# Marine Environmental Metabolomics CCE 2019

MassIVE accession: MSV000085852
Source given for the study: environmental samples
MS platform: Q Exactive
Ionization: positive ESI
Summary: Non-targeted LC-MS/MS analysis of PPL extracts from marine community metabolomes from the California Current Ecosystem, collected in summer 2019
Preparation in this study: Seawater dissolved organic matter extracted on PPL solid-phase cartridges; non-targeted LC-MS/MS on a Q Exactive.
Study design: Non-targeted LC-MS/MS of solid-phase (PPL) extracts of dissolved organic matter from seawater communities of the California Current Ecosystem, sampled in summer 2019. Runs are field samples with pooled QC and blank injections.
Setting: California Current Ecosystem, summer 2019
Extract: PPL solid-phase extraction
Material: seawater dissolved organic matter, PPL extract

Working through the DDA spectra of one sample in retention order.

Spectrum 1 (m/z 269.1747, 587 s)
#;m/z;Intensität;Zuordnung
1;95.0861;6;C7H11+
2;107.0859;6;C8H11+
3;109.1015;19;C8H13+
4;111.0810;3;
5;125.0962;5;C8H13O+
6;135.0806;13;C9H11O+
7;137.0961;9;C9H13O+
8;139.0754;12;C8H11O2+
9;149.1325;12;C11H17+
10;151.1482;12;C11H19+
11;153.0912;3;
12;167.1431;9;C11H19O+
13;175.1483;5;C13H19+ loss of C2H6O4
14;191.1430;7;C13H19O+ loss of C2H6O3
15;193.1588;9;C13H21O+ loss of C2H4O3
16;195.1380;100;C12H19O2+ loss of C3H6O2
17;237.1479;5;
18;269.1751;13;precursor
Annotation?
C15H25O4+; most likely C15H24O4 as [M+H]+. No structure assigned.

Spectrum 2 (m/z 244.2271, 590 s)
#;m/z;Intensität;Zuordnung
1;81.0705;14;C6H9+
2;83.0861;12;C6H11+
3;85.1017;23;C6H13+
4;95.0861;35;C7H11+
5;97.1017;6;C7H13+
6;109.1015;27;C8H13+
7;123.1171;13;C9H15+
8;156.0898;6;
9;183.1738;8;
10;184.1204;11;
11;191.1794;10;C14H23+ loss of 2 H2O + NH3
12;198.1360;10;
13;208.1419;5;
14;216.0886;5;
15;226.1290;8;
16;226.2157;26;
17;227.2007;100;C14H27O2+ loss of NH3
18;244.2273;81;precursor
What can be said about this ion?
The ion is C14H30NO2+. Likely class: Organonitrogen compounds.

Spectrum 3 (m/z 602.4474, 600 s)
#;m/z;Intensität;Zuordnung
1;81.0704;6;C6H9+
2;85.1019;18;C6H13+
3;87.0447;10;C4H7O2+
4;89.0603;100;C4H9O2+
5;95.0496;8;C6H7O+
6;95.0863;7;C7H11+
7;107.0858;9;C8H11+
8;113.0601;7;C6H9O2+
9;119.0862;11;C9H11+
10;121.0652;7;C8H9O+
11;133.0861;55;C6H13O3+
12;133.1016;9;C10H13+
13;135.0803;7;C9H11O+
14;157.1015;7;C12H13+
15;173.0966;8;C12H13O+
16;177.1127;17;C8H17O4+
17;187.1119;6;C13H15O+
18;199.1118;7;C14H15O+
Best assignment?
C29H64NO11+; most likely C29H60O11 as [M+NH4]+. No structure assigned. Likely class: Organooxygen compounds.
Structure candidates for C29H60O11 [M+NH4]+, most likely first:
- CCCCCCCCCOCCOCCOCCOCCOCCOCCOCCOCCOCCOCCO: 0.26
- not listed: 0.74

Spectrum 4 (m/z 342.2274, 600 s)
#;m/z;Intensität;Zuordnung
1;95.0860;23;C7H11+
2;149.0960;38;C10H13O+
3;165.0912;23;C10H13O2+
4;191.1069;29;
5;229.1223;27;C15H17O2+
6;229.1585;50;C16H21O+
7;233.1179;25;
8;247.1696;27;C16H23O2+ loss of C2H9NO3
9;257.1533;28;
10;265.0989;22;
11;265.1806;30;C16H25O3+ loss of C2H7NO2
12;275.1638;99;
13;279.1961;100;C17H27O3+ loss of CH5NO2
14;282.1555;22;
15;293.1750;69;C17H25O4+ loss of CH7NO
16;310.1501;24;
17;311.1859;24;C17H27O5+ loss of CH5N
18;325.2069;37;
Identity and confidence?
C18H32NO5+; most likely C18H28O5 as [M+NH4]+. No structure assigned.

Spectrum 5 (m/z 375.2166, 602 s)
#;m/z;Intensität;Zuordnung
1;157.1011;61;C12H13+
2;159.1167;59;C12H15+
3;171.1173;56;C13H15+
4;195.1170;56;C15H15+
5;213.1274;55;C15H17O+
6;237.1276;66;
7;241.1226;79;C16H17O2+
8;255.1379;100;C17H19O2+
9;269.1542;65;C18H21O2+
10;283.1331;96;
11;283.1691;68;
12;297.1486;57;C19H21O3+ loss of C3H10O2
13;297.1855;63;C20H25O2+ loss of C2H6O3
14;315.1593;85;C19H23O4+ loss of C3H8O
15;315.1958;54;C20H27O3+ loss of C2H4O2
16;343.1535;96;
17;343.1917;76;C21H27O4+ loss of CH4O
18;375.2171;78;precursor
Identity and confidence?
The ion is C22H31O5+.

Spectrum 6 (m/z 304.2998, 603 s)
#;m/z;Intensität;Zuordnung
1;91.0547;50;C7H7+
2;212.2372;27;C14H30N+ loss of C7H8
3;304.2997;100;precursor
What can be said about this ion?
The ion is C21H38N+. Likely class: Benzene and substituted derivatives.

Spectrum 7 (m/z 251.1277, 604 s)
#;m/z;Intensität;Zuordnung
1;107.0858;2;
2;121.1013;3;
3;145.1012;2;
4;149.0234;100;C8H5O3+
5;149.0961;5;C10H13O+
6;159.1173;2;
7;163.1118;4;
8;177.0547;14;C10H9O3+ loss of C4H10O
9;177.0907;4;
10;191.1067;6;C12H15O2+ loss of C2H4O2
11;191.1427;2;
12;219.1016;5;C13H15O3+ loss of CH4O
13;233.1537;5;
Identity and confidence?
C14H19O4+; most likely C14H18O4 as [M+H]+. No structure assigned. Likely class: Benzene and substituted derivatives.

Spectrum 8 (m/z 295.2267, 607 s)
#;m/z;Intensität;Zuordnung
1;81.0704;33;C6H9+
2;93.0705;24;C7H9+
3;95.0859;39;C7H11+
4;107.0858;44;C8H11+
5;109.1015;51;C8H13+
6;119.0859;31;C9H11+
7;121.1013;33;C9H13+
8;133.1015;30;C10H13+
9;147.1168;24;C11H15+
10;149.1325;100;C11H17+
11;161.0965;20;C11H13O+
12;171.1168;22;
13;175.1123;25;
14;179.1066;61;C11H15O2+
15;217.1588;22;C15H21O+ loss of C3H10O2
16;235.1485;28;
17;263.1656;24;
18;277.2154;20;
Which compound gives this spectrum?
The ion is C18H31O3+.

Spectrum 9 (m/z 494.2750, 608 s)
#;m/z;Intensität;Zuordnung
1;81.0704;28;C6H9+
2;95.0861;28;C7H11+
3;105.0702;25;C8H9+
4;107.0857;25;C8H11+
5;109.0653;29;C7H9O+
6;109.1015;43;C8H13+
7;119.0856;35;C9H11+
8;121.1018;33;C9H13+
9;125.0961;26;C8H13O+
10;135.0803;28;C9H11O+
11;307.1695;24;
12;353.1765;27;
13;367.1908;31;C23H27O4+
14;385.2006;42;
15;413.1963;45;C24H29O6+ loss of C2H11NO2
16;413.2534;100;C22H37O7+ loss of C4H3NO
17;427.2068;28;
18;445.2258;58;
What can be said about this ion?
C26H40NO8+; most likely C26H36O8 as [M+NH4]+. No structure assigned.

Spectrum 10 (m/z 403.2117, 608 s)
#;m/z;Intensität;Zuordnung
1;119.0856;36;C9H11+
2;145.1010;30;C11H13+
3;157.1014;34;C12H13+
4;159.1167;31;C12H15+
5;223.1124;33;C16H15O+
6;223.1479;38;C17H19+
7;265.1593;37;C19H21O+
8;269.1544;36;C18H21O2+
9;283.1692;32;C19H23O2+
10;293.1535;39;C20H21O2+
11;297.1859;29;C20H25O2+
12;311.1648;54;C20H23O3+ loss of C3H8O3
13;325.1803;37;C21H25O3+ loss of C2H6O3
14;343.1907;43;C21H27O4+ loss of C2H4O2
15;353.1750;33;C22H25O4+ loss of CH6O2
16;371.1859;64;C22H27O5+ loss of CH4O
17;385.1982;29;
18;403.2130;100;precursor
What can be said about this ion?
The ion is C23H31O6+.

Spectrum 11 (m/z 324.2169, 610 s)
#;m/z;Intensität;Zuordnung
1;95.0861;11;C7H11+
2;107.0860;13;C8H11+
3;129.0912;58;C7H13O2+
4;133.1013;35;C10H13+
5;145.1019;11;C11H13+
6;159.1171;12;C12H15+
7;173.1337;11;C13H17+
8;187.1488;13;C14H19+
9;201.1637;12;C15H21+
10;205.1235;13;C13H17O2+
11;215.1434;15;C15H19O+
12;247.1334;14;C15H19O3+ loss of C3H11NO
13;247.1696;22;C16H23O2+ loss of C2H7NO2
14;264.1692;15;
15;275.1652;20;C17H23O3+ loss of CH7NO
16;279.1956;100;C17H27O3+ loss of CH3NO
17;289.2169;14;
18;292.1648;20;
What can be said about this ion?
The ion is C18H30NO4+.

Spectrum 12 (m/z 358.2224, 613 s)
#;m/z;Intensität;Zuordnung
1;119.0857;13;C9H11+
2;123.1171;11;C9H15+
3;133.1014;13;C10H13+
4;147.1169;13;C11H15+
5;161.1327;18;C12H17+
6;171.1172;11;C13H15+
7;189.1272;15;C13H17O+
8;217.1224;21;
9;221.1538;29;C14H21O2+
10;231.1376;22;
11;249.1480;25;
12;263.1653;14;C16H23O3+ loss of C2H9NO3
13;269.2479;35;
14;277.1436;14;C16H21O4+ loss of C2H11NO2
15;278.1900;17;
16;281.1765;61;C16H25O4+ loss of C2H7NO2
17;309.1706;100;C17H25O5+ loss of CH7NO
18;341.1965;42;C18H29O6+ loss of NH3
What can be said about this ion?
C18H32NO6+; most likely C18H28O6 as [M+NH4]+. No structure assigned.

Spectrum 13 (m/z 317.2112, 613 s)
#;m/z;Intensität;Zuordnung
1;109.1014;25;C8H13+
2;119.0858;19;C9H11+
3;133.1012;16;C10H13+
4;157.1012;16;C12H13+
5;159.1169;16;C12H15+
6;183.1168;26;C14H15+
7;197.1325;32;C15H17+
8;211.1478;18;C16H19+
9;225.1275;30;
10;235.1691;16;C15H23O2+ loss of C5H6O
11;239.1427;22;
12;243.1375;29;
13;257.1176;18;
14;257.1534;50;C17H21O2+ loss of C3H8O
15;271.2055;37;
16;285.1485;40;
17;299.2002;22;
18;317.2112;100;precursor
What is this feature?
The ion is C20H29O3+.

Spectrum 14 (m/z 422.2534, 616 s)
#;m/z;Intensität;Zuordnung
1;133.1012;32;C10H13+
2;171.1170;29;C13H15+
3;225.1283;33;C16H17O+
4;253.1588;32;
5;271.1691;31;C18H23O2+
6;281.1544;43;
7;285.1849;28;C19H25O2+
8;295.1693;39;C20H23O2+
9;299.1644;36;
10;313.1433;27;
11;313.1800;100;C20H25O3+
12;327.1942;47;
13;341.1746;56;
14;345.2062;54;C21H29O4+ loss of C2H7NO2
15;355.1907;52;C22H27O4+ loss of CH9NO2
16;373.2013;87;C22H29O5+ loss of CH7NO
17;387.2148;29;
18;405.2278;81;C23H33O6+ loss of NH3
Which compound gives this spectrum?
C23H36NO6+; most likely C23H32O6 as [M+NH4]+. No structure assigned.

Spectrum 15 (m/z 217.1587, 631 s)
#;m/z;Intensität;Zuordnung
1;105.0704;2;C8H9+
2;119.0859;4;C9H11+ loss of C6H10O
3;131.0856;3;C10H11+ loss of C5H10O
4;133.1014;7;C10H13+ loss of C5H8O
5;135.0802;2;C9H11O+ loss of C6H10
6;147.0804;3;C10H11O+ loss of C5H10
7;147.1168;3;C11H15+ loss of C4H6O
8;157.1011;9;C12H13+ loss of C3H8O
9;159.1172;4;C12H15+ loss of C3H6O
10;161.0962;4;C11H13O+ loss of C4H8
11;171.1170;7;C13H15+ loss of C2H6O
12;173.1331;2;C13H17+ loss of C2H4O
13;175.1117;6;C12H15O+ loss of C3H6
14;175.1482;5;C13H19+ loss of C2H2O
15;184.1246;13;C14H16+•
16;189.1277;2;C13H17O+ loss of C2H4
17;199.1481;19;C15H19+ loss of H2O
18;217.1588;100;precursor
What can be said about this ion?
The ion is C15H21O+.

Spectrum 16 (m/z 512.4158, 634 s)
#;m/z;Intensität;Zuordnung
1;85.1017;3;
2;87.0446;3;
3;89.0603;100;C4H9O2+
4;107.0860;2;
5;133.0861;87;C6H13O3+
6;177.1123;20;C8H17O4+
7;221.1376;4;
8;239.1482;5;
9;283.1756;4;C12H27O7+
10;327.2012;56;
What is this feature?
C26H58NO8+; most likely C26H54O8 as [M+NH4]+. No structure assigned. Likely class: Organooxygen compounds.
Structure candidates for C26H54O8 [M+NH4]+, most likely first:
- Dodecylheptaglycol, CCCCCCCCCCCCOCCOCCOCCOCCOCCOCCOCCO: 0.30
- CCCCCCCCCCC(C)OCCOCCOCCOCCOCCOCCOCCO (in silico): 0.05
- not listed: 0.65

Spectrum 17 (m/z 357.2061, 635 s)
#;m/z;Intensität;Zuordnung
1;95.0860;25;C7H11+
2;107.0859;21;C8H11+
3;109.1016;28;C8H13+
4;119.0858;22;C9H11+
5;121.1016;24;C9H13+
6;209.1329;27;C16H17+
7;223.1484;46;C17H19+
8;237.1285;28;C17H17O+
9;237.1644;28;C18H21+
10;240.2322;62;
11;251.1433;32;C18H19O+
12;265.1586;37;C19H21O+ loss of C3H8O3
13;283.1695;42;C19H23O2+ loss of C3H6O2
14;297.1484;27;
15;297.1848;50;
16;325.1422;27;
17;325.1801;67;C21H25O3+ loss of CH4O
18;357.2055;100;precursor
What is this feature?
The ion is C22H29O4+.

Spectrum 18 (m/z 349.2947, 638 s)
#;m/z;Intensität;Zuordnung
1;85.1018;17;C6H13+
2;89.0603;100;
3;97.1017;3;
4;107.0707;5;C4H11O3+
5;133.0861;36;
6;151.0966;6;C6H15O4+
7;177.1123;7;
8;195.1228;22;C8H19O5+
9;349.2952;4;precursor
What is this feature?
The ion is C19H41O5+. Likely class: Organooxygen compounds.

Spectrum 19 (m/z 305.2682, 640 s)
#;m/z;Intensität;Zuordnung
1;85.1017;18;C6H13+
2;89.0603;100;
3;95.0860;14;C7H11+
4;107.0857;11;C8H11+
5;109.1017;16;C8H13+
6;119.0861;10;C9H11+
7;121.1017;12;C9H13+
8;133.0862;20;
9;133.1010;11;C10H13+
10;147.1163;10;
11;151.0966;29;C6H15O4+
12;161.1325;11;C12H17+
13;171.1172;10;
14;175.1482;17;
15;227.1796;17;
16;245.1891;12;
17;273.1857;21;
18;287.2375;13;
Identity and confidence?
C17H37O4+; most likely C17H36O4 as [M+H]+. No structure assigned. Likely class: Organooxygen compounds.
Structure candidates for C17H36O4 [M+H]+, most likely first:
- 2-[2-(2-undecoxyethoxy)ethoxy]ethanol, CCCCCCCCCCCOCCOCCOCCO: 0.23
- not listed: 0.77

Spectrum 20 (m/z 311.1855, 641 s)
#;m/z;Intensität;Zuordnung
1;79.0549;14;C6H7+
2;81.0705;39;C6H9+
3;83.0861;18;C6H11+
4;93.0704;19;C7H9+
5;95.0860;50;C7H11+
6;97.0653;15;C6H9O+
7;107.0859;25;C8H11+
8;109.1016;33;C8H13+
9;119.0859;17;C9H11+
10;121.1014;41;C9H13+
11;123.1169;15;C9H15+
12;135.1167;30;C10H15+
13;209.1169;100;C12H17O3+
14;237.1110;85;
15;251.1430;23;
16;255.1200;16;
17;275.2372;17;
18;293.2476;66;
Annotation?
C17H27O5+; most likely C17H26O5 as [M+H]+. No structure assigned.

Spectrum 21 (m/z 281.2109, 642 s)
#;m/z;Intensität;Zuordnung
1;81.0705;65;C6H9+
2;93.0704;62;C7H9+
3;95.0860;74;C7H11+
4;105.0702;50;C8H9+
5;107.0860;57;C8H11+
6;109.1015;41;C8H13+
7;119.0858;64;C9H11+
8;121.1015;48;C9H13+
9;133.1014;59;C10H13+
10;147.0807;44;C10H11O+
11;147.1169;41;C11H15+
12;161.0961;54;
13;189.1639;65;C14H21+ loss of C3H8O3
14;221.1903;32;C15H25O+ loss of C2H4O2
15;231.1745;40;C16H23O+ loss of CH6O2
16;249.1278;48;
17;249.1849;100;C16H25O2+ loss of CH4O
18;281.2124;36;precursor
Annotation?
The ion is C17H29O3+.

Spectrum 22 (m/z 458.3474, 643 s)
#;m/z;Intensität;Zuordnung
1;85.1018;20;C6H13+
2;89.0603;91;
3;93.0704;19;C7H9+
4;95.0860;10;C7H11+
5;107.0860;10;C8H11+
6;119.0859;11;C9H11+
7;121.0651;100;C8H9O+
8;133.0861;55;
9;133.1016;11;C10H13+
10;135.0806;13;C9H11O+
11;147.0800;17;C10H11O+
12;149.0965;24;C10H13O+
13;165.0911;56;C10H13O2+
14;209.1167;22;
15;247.2046;14;
16;291.2310;19;
17;315.1805;53;C16H27O6+
18;441.3213;17;C25H45O6+ loss of NH3
What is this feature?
The ion is C25H48NO6+. Likely class: Benzene and substituted derivatives.

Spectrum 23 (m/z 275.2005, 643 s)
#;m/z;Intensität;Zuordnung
1;85.1019;4;C6H13+
2;93.0704;3;
3;107.0859;3;
4;109.1014;3;
5;119.0860;2;
6;121.1013;2;
7;135.0805;4;
8;145.1014;4;
9;159.1167;4;C12H15+
10;163.0754;100;C10H11O2+
11;173.1329;3;
12;187.1121;3;
13;187.1486;3;
14;201.1281;2;
15;215.1794;3;
16;219.1380;72;C14H19O2+ loss of C4H8
17;257.1897;4;
18;275.2006;26;precursor
Identity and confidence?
The ion is C18H27O2+.

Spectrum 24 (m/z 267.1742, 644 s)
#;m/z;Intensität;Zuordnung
1;81.0704;7;C6H9+
2;95.0861;12;C7H11+
3;98.9844;7;
4;109.1015;8;C8H13+
5;119.0859;6;C9H11+
6;133.1007;5;C10H13+
7;155.0853;10;C12H11+
8;183.1161;5;
9;197.1323;9;C15H17+ loss of C4H6O
10;207.1175;21;C16H15+ loss of C3H8O
11;211.1118;9;C15H15O+ loss of C4H8
12;224.1197;14;C16H16O+•
13;225.1276;34;C16H17O+ loss of C3H6
14;225.1639;6;C17H21+ loss of C2H2O
15;249.1640;21;C19H21+ loss of H2O
16;252.0080;6;
17;252.1505;25;
18;267.1742;100;precursor
Which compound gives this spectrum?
The ion is C19H23O+.

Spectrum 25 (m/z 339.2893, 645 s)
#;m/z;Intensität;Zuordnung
1;81.0706;31;C6H9+
2;83.0862;20;C6H11+
3;95.0861;58;C7H11+
4;97.1017;19;C7H13+
5;107.0860;26;C8H11+
6;109.1016;100;C8H13+
7;111.0807;17;C7H11O+
8;115.0869;19;
9;121.1014;40;C9H13+
10;123.1171;48;C9H15+
11;135.1172;23;C10H15+
12;137.0962;32;C9H13O+
13;137.1329;22;C10H17+
14;149.1329;29;C11H17+
15;151.1484;51;C11H19+
16;191.1791;17;C14H23+
17;307.1699;20;
18;321.2788;79;C21H37O2+ loss of H2O
What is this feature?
The ion is C21H39O3+.

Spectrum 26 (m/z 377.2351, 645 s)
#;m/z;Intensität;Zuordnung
1;77.0063;7;C2H5OS+
2;85.0653;2;
3;85.1017;10;C6H13+
4;87.0446;10;C4H7O2+
5;95.0860;2;
6;105.0009;56;C3H5O2S+
7;119.0164;100;C4H7O2S+
8;119.0857;2;
9;121.1014;2;
10;137.0269;5;C4H9O3S+
11;191.0373;9;C7H11O4S+
12;225.1642;2;
13;285.1847;3;
14;299.2016;2;
15;300.2035;2;
16;328.1975;4;
17;345.2101;3;
Best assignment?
C19H37O5S+; most likely C19H36O5S as [M+H]+. No structure assigned. Likely class: Carboxylic acids and derivatives.

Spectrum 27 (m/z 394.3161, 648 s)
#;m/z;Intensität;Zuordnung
1;83.0862;5;C6H11+
2;85.0655;7;C5H9O+
3;85.1018;50;C6H13+
4;87.0445;9;C4H7O2+
5;89.0603;100;C4H9O2+
6;95.0858;4;
7;99.1172;4;
8;103.0395;7;C4H7O3+
9;107.0709;8;C4H11O3+
10;113.0965;39;C7H13O+
11;133.0861;57;C6H13O3+
12;151.0968;8;C6H15O4+
13;163.0967;5;C7H15O4+
14;177.1120;11;C8H17O4+
15;195.1228;71;C8H19O5+
16;285.1840;4;
17;313.0991;4;
18;377.3264;56;
Identity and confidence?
C20H44NO6+; most likely C20H40O6 as [M+NH4]+. No structure assigned.

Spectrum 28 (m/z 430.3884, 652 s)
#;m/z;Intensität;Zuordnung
1;81.0697;2;
2;311.2944;100;C20H39O2+
3;430.3889;19;precursor
What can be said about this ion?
The ion is C25H52NO4+. Likely class: Fatty Acyls.
Structure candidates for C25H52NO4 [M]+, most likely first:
- bis(2-hydroxyethyl)-methyl-(2-octadecanoyloxyethyl)azanium, CCCCCCCCCCCCCCCCCC(=O)OCC[N+](C)(CCO)CCO: 0.36
- not listed: 0.64

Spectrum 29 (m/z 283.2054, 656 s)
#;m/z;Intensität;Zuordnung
1;81.0705;4;C6H9+
2;93.0704;3;C7H9+
3;95.0860;10;C7H11+
4;97.0651;5;C6H9O+
5;107.0859;3;C8H11+
6;109.1015;6;C8H13+
7;113.0599;5;
8;121.1012;4;C9H13+
9;123.0807;23;C8H11O+
10;161.0963;3;C11H13O+
11;187.1117;18;C13H15O+ loss of C7H12
12;189.1271;4;C13H17O+ loss of C7H10
13;203.1442;7;C14H19O+ loss of C6H8
14;213.1271;3;C15H17O+ loss of C5H10
15;227.1421;4;
16;251.2005;4;
17;265.1949;10;
18;283.2053;100;precursor
Annotation?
The ion is C20H27O+.
